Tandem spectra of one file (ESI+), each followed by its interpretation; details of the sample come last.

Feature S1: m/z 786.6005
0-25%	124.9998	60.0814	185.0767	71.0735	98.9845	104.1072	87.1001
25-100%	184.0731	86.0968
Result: Level 3: PC 36:2 | C44H84NO8P | [M+H]+. Elutes at 5.3 min.
Fragment ions: 60.0814 C3H10N+ | 86.0968 C5H12N+ | 124.9998 C2H6O4P+ | 184.0731 C5H15NO4P+

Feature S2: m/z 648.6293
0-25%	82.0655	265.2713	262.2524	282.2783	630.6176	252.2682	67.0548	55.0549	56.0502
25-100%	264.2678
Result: Cer 18:1;O2/24:1, C42H81NO3, [M+H]+; ceramide by its class-specific fragments. Double-bond positions are not determined. Elutes at 5.3 min.
Fragment ions: 55.0549 C4H7+ | 56.0502 C3H6N+ | 67.0548 C5H7+ | 82.0655 C5H8N+ | 252.2682 C17H34N+ | 262.2524 C18H32N+ | 264.2678 C18H34N+ | 282.2783 C18H36NO+ | 630.6176 C42H80NO2+ (H2O lost)

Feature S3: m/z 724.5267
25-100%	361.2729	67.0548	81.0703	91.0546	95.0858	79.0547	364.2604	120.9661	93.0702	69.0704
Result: Ion formula C41H75NO7P+; adduct and structure open. Class: Glycerophospholipids. Elutes at 5.3 min.
Fragment ions: 67.0548 C5H7+ | 69.0704 C5H9+ | 79.0547 C6H7+ | 81.0703 C6H9+ | 91.0546 C7H7+ | 93.0702 C7H9+ | 95.0858 C7H11+ | 361.2729 C23H37O3+ | 364.2604 C18H39NO4P+

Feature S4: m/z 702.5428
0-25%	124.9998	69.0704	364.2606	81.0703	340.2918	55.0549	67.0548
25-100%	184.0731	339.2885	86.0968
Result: Ion formula C39H77NO7P+; adduct and structure open. Class: Glycerophospholipids. Elutes at 5.3 min.
Fragment ions: 55.0549 C4H7+ | 67.0548 C5H7+ | 69.0704 C5H9+ | 81.0703 C6H9+ | 86.0968 C5H12N+ | 124.9998 C2H6O4P+ | 184.0731 C5H15NO4P+ | 339.2885 C21H39O3+ | 364.2606 C18H39NO4P+

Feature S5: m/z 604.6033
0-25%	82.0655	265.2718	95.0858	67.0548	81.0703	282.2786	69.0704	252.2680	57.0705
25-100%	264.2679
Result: Fragments are those of a ceramide. Mass fits Cer 18:1;O2/22:0, C40H79NO3, as [M+H-H2O]+. Double-bond positions are not determined. Elutes at 5.3 min.
Fragment ions: 57.0705 C4H9+ | 67.0548 C5H7+ | 69.0704 C5H9+ | 81.0703 C6H9+ | 82.0655 C5H8N+ | 95.0858 C7H11+ | 252.2680 C17H34N+ | 264.2679 C18H34N+ | 282.2786 C18H36NO+

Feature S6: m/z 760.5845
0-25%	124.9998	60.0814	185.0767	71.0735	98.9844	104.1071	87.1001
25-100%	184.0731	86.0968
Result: [M+H]+ of PC 34:1, C42H82NO8P (rule-based lipid annotation). Sum composition; the individual chains are not resolved. Elutes at 5.3 min.
Fragment ions: 60.0814 C3H10N+ | 86.0968 C5H12N+ | 124.9998 C2H6O4P+ | 184.0731 C5H15NO4P+

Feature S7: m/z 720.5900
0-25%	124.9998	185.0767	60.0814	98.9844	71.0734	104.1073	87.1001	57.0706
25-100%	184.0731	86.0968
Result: ether phosphatidylcholine; PC O-32:0; C40H82NO7P; [M+H]+. Elutes at 5.3 min.
Fragment ions: 60.0814 C3H10N+ | 86.0968 C5H12N+ | 124.9998 C2H6O4P+ | 184.0731 C5H15NO4P+

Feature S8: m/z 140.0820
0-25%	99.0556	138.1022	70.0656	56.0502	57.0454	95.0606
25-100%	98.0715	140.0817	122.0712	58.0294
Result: Ion C6H10N3O+, likely [M+H]+ of C6H9N3O; structure open. Elutes at 5.3 min.
Fragment ions: 56.0502 C3H6N+ (C3H4N2O lost) | 57.0454 C2H5N2+ (C4H5NO lost) | 58.0294 C2H4NO+ (C4H6N2 lost) | 70.0656 C4H8N+ (C2H2N2O lost) | 95.0606 C5H7N2+ (CH3NO lost) | 98.0715 C4H8N3+ (C2H2O lost) | 99.0556 C4H7N2O+ (C2H3N lost) | 122.0712 C6H8N3+ (H2O lost) | 140.0817 C6H10N3O+ (precursor)

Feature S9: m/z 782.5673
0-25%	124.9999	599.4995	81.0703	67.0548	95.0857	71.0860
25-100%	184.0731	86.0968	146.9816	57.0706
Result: Ion formula C42H82NNaO8P+; adduct and structure open. Class: Glycerophospholipids. Elutes at 5.4 min.
Fragment ions: 57.0706 C4H9+ | 67.0548 C5H7+ | 71.0860 C5H11+ | 81.0703 C6H9+ | 86.0968 C5H12N+ | 95.0857 C7H11+ | 146.9816 C2H5NaO4P+

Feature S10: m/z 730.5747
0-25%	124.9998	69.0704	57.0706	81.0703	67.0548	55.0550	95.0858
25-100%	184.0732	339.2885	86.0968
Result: Ion formula C41H81NO7P+; adduct and structure open. Class: Glycerophospholipids. Elutes at 5.4 min.
Fragment ions: 55.0550 C4H7+ | 57.0706 C4H9+ | 67.0548 C5H7+ | 69.0704 C5H9+ | 81.0703 C6H9+ | 86.0968 C5H12N+ | 95.0858 C7H11+ | 124.9998 C2H6O4P+ | 184.0732 C5H15NO4P+ | 339.2885 C21H39O3+

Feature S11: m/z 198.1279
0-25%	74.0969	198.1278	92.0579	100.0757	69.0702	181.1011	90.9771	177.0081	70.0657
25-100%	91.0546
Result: Ion formula C14H16N+; adduct and structure open. Class: Benzene and substituted derivatives. Elutes at 5.4 min.
Fragment ions: 91.0546 C7H7+ | 198.1278 C14H16N+ (precursor)

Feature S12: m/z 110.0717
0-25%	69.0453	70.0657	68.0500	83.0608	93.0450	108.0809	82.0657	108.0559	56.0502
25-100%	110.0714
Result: Ion formula C5H8N3+; adduct and structure open. Elutes at 5.4 min.
Fragment ions: 56.0502 C3H6N+ (C2H2N2 lost) | 68.0500 C4H6N+ (CH2N2 lost) | 69.0453 C3H5N2+ (C2H3N lost) | 70.0657 C4H8N+ (CN2 lost) | 83.0608 C4H7N2+ (HCN lost) | 93.0450 C5H5N2+ (NH3 lost) | 110.0714 C5H8N3+ (precursor)

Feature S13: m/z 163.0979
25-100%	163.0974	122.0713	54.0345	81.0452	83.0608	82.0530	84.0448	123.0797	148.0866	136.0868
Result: Ion formula C8H11N4+; adduct and structure open. Elutes at 5.4 min.
Fragment ions: 54.0345 C3H4N+ | 81.0452 C4H5N2+ (C4H6N2 lost) | 83.0608 C4H7N2+ (C4H4N2 lost) | 122.0713 C6H8N3+ (C2H3N lost) | 123.0797 C6H9N3+• | 136.0868 C7H10N3+ (HCN lost) | 163.0974 C8H11N4+ (precursor)

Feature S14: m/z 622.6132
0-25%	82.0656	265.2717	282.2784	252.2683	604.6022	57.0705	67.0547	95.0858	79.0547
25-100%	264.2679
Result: Cer 18:1;O2/22:0, C40H79NO3, [M+H]+; ceramide by its class-specific fragments. Double-bond positions are not determined. Elutes at 5.4 min.
Fragment ions: 57.0705 C4H9+ | 67.0547 C5H7+ | 79.0547 C6H7+ | 82.0656 C5H8N+ | 95.0858 C7H11+ | 252.2683 C17H34N+ | 264.2679 C18H34N+ | 282.2784 C18H36NO+ | 604.6022 C40H78NO2+ (H2O lost)

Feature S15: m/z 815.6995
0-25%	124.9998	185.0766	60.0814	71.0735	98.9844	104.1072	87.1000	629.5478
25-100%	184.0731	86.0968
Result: Level 3: SM 42:1;O2 | C47H95N2O6P | [M+H]+. Only the total of carbons and double bonds is known. Elutes at 5.4 min.
Fragment ions: 60.0814 C3H10N+ | 86.0968 C5H12N+ | 124.9998 C2H6O4P+ | 184.0731 C5H15NO4P+

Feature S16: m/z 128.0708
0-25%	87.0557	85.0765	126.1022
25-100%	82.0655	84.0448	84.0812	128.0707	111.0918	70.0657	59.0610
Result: Ion formula C6H10NO2+; adduct and structure open. Elutes at 5.4 min.
Fragment ions: 70.0657 C4H8N+ (C2H2O2 lost) | 82.0655 C5H8N+ (CH2O2 lost) | 84.0448 C4H6NO+ (C2H4O lost) | 84.0812 C5H10N+ (CO2 lost) | 128.0707 C6H10NO2+ (precursor)

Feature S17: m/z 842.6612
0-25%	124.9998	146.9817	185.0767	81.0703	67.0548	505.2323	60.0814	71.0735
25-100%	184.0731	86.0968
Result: Ion C48H93NO8P+, likely [M+H]+ of C48H92NO8P; structure open. Class: Glycerophospholipids. Elutes at 5.4 min.
Fragment ions: 60.0814 C3H10N+ | 67.0548 C5H7+ | 81.0703 C6H9+ | 86.0968 C5H12N+ | 124.9998 C2H6O4P+ | 184.0731 C5H15NO4P+

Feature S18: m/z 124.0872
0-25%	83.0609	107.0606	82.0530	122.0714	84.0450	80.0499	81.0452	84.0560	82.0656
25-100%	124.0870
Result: Ion formula C6H10N3+; adduct and structure open. Class: Diazines. Elutes at 5.5 min.
Fragment ions: 80.0499 C5H6N+ (CH4N2 lost) | 81.0452 C4H5N2+ (C2H5N lost) | 82.0656 C5H8N+ (CH2N2 lost) | 83.0609 C4H7N2+ (C2H3N lost) | 84.0560 C3H6N3+ (C3H4 lost) | 107.0606 C6H7N2+ (NH3 lost) | 124.0870 C6H10N3+ (precursor)

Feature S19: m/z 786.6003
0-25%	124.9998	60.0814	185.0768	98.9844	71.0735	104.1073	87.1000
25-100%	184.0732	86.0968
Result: phosphatidylcholine; PC 36:2; C44H84NO8P; [M+H]+. Only the total of carbons and double bonds is known. Elutes at 5.5 min.
Fragment ions: 60.0814 C3H10N+ | 86.0968 C5H12N+ | 124.9998 C2H6O4P+ | 184.0732 C5H15NO4P+

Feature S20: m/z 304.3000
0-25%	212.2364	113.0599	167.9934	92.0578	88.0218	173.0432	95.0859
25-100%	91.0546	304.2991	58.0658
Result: [M]+ of C21H38N: Benzododecinium, CCCCCCCCCCCC[N+](C)(C)Cc1ccccc1, or an isomer much like it. Class: Benzene and substituted derivatives. Elutes at 5.5 min.
Ranked candidates for C21H38N [M]+: Benzododecinium, CCCCCCCCCCCC[N+](C)(C)Cc1ccccc1: 95% | not listed: 5%
Fragment ions: 58.0658 C3H8N+ | 91.0546 C7H7+ | 212.2364 C14H30N+ (C7H8 lost) | 304.2991 C21H38N+ (precursor)

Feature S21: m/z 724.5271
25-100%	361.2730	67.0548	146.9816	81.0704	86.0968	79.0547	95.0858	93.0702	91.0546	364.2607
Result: Ion formula C41H75NO7P+; adduct and structure open. Class: Glycerophospholipids. Elutes at 5.5 min.
Fragment ions: 67.0548 C5H7+ | 79.0547 C6H7+ | 81.0704 C6H9+ | 86.0968 C5H12N+ | 91.0546 C7H7+ | 93.0702 C7H9+ | 95.0858 C7H11+ | 361.2730 C23H37O3+ | 364.2607 C18H39NO4P+

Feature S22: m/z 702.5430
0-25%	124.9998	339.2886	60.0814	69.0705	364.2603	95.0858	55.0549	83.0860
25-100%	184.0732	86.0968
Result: Ion formula C39H77NO7P+; adduct and structure open. Class: Glycerophospholipids. Elutes at 5.5 min.
Fragment ions: 55.0549 C4H7+ | 60.0814 C3H10N+ | 69.0705 C5H9+ | 83.0860 C6H11+ | 86.0968 C5H12N+ | 95.0858 C7H11+ | 124.9998 C2H6O4P+ | 184.0732 C5H15NO4P+ | 339.2886 C21H39O3+ | 364.2603 C18H39NO4P+

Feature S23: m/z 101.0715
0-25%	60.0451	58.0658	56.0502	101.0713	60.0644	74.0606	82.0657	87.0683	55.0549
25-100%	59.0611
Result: Ion C4H9N2O+, likely [M+H]+ of C4H8N2O; structure open. Class: Carboxylic acids and derivatives. Elutes at 5.5 min.
Ranked candidates for C4H8N2O [M+H]+: CC(=O)N(C)C=N (in silico): 20% | not listed: 80%
Fragment ions: 56.0502 C3H6N+ (CH3NO lost) | 58.0658 C3H8N+ (HNCO lost) | 59.0611 C2H7N2+ (C2H2O lost) | 60.0451 C2H6NO+ (C2H3N lost) | 101.0713 C4H9N2O+ (precursor)

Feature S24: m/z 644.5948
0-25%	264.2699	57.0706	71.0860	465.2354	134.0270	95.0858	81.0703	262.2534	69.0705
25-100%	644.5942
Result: [M+Na]+ of Cer 40:1;O2, C40H79NO3. Another ion of the same compound would help confirm this. Elutes at 5.5 min.
Fragment ions: 57.0706 C4H9+ | 69.0705 C5H9+ | 71.0860 C5H11+ | 81.0703 C6H9+ | 95.0858 C7H11+ | 262.2534 C18H32N+ | 264.2699 C18H34N+ | 644.5942 C40H79NNaO3+ (precursor)

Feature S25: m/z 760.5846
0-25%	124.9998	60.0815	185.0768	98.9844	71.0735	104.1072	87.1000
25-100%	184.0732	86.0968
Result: phosphatidylcholine; PC 34:1; C42H82NO8P; [M+H]+. Elutes at 5.5 min.
Fragment ions: 60.0815 C3H10N+ | 86.0968 C5H12N+ | 124.9998 C2H6O4P+ | 184.0732 C5H15NO4P+

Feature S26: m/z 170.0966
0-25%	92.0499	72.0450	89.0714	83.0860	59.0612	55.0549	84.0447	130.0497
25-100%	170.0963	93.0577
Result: Ion formula C12H12N+; adduct and structure open. Elutes at 5.5 min.
Fragment ions: 55.0549 C4H7+ | 92.0499 C6H6N+ (C6H6 lost) | 93.0577 C6H7N+• | 170.0963 C12H12N+ (precursor)

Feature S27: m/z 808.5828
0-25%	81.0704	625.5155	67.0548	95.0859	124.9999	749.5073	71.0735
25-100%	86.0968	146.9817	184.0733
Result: Best ion formula, uncertain: C44H84NNaO8P+. Elutes at 5.5 min.
Fragment ions: 67.0548 C5H7+ | 81.0704 C6H9+ | 86.0968 C5H12N+ | 95.0859 C7H11+ | 146.9817 C2H5NaO4P+ | 749.5073 C41H75NaO8P+ (C3H9N lost)

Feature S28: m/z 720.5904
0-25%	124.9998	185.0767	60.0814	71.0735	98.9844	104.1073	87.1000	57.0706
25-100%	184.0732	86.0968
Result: ether phosphatidylcholine; PC O-32:0; C40H82NO7P; [M+H]+. Only the total of carbons and double bonds is known. Elutes at 5.5 min.
Fragment ions: 60.0814 C3H10N+ | 86.0968 C5H12N+ | 124.9998 C2H6O4P+ | 184.0732 C5H15NO4P+

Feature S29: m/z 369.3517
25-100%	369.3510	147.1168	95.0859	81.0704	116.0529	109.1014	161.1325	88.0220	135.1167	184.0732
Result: Formula only (level 4): ion C27H45+; adduct uncertain. Elutes at 5.5 min.
Fragment ions: 81.0704 C6H9+ | 95.0859 C7H11+ | 109.1014 C8H13+ | 135.1167 C10H15+ | 147.1168 C11H15+ | 161.1325 C12H17+ | 369.3510 C27H45+ (precursor)

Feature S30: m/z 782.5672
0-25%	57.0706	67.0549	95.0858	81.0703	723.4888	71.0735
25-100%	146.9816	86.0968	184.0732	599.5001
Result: Best ion formula, uncertain: C42H82NNaO8P+. Class: Glycerophospholipids. Elutes at 5.5 min.
Fragment ions: 57.0706 C4H9+ | 67.0549 C5H7+ | 81.0703 C6H9+ | 86.0968 C5H12N+ | 95.0858 C7H11+ | 146.9816 C2H5NaO4P+

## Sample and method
Organism: Mus musculus
Mass spectrometer: Q Exactive Plus
Study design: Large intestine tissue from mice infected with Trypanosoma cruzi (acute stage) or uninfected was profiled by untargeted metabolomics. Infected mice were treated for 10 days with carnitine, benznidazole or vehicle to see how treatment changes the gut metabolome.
Intestine segment position: A
Time: 10 days of treatment
Health: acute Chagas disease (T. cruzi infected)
Material: large intestine tissue
Treatment: vehicle
Data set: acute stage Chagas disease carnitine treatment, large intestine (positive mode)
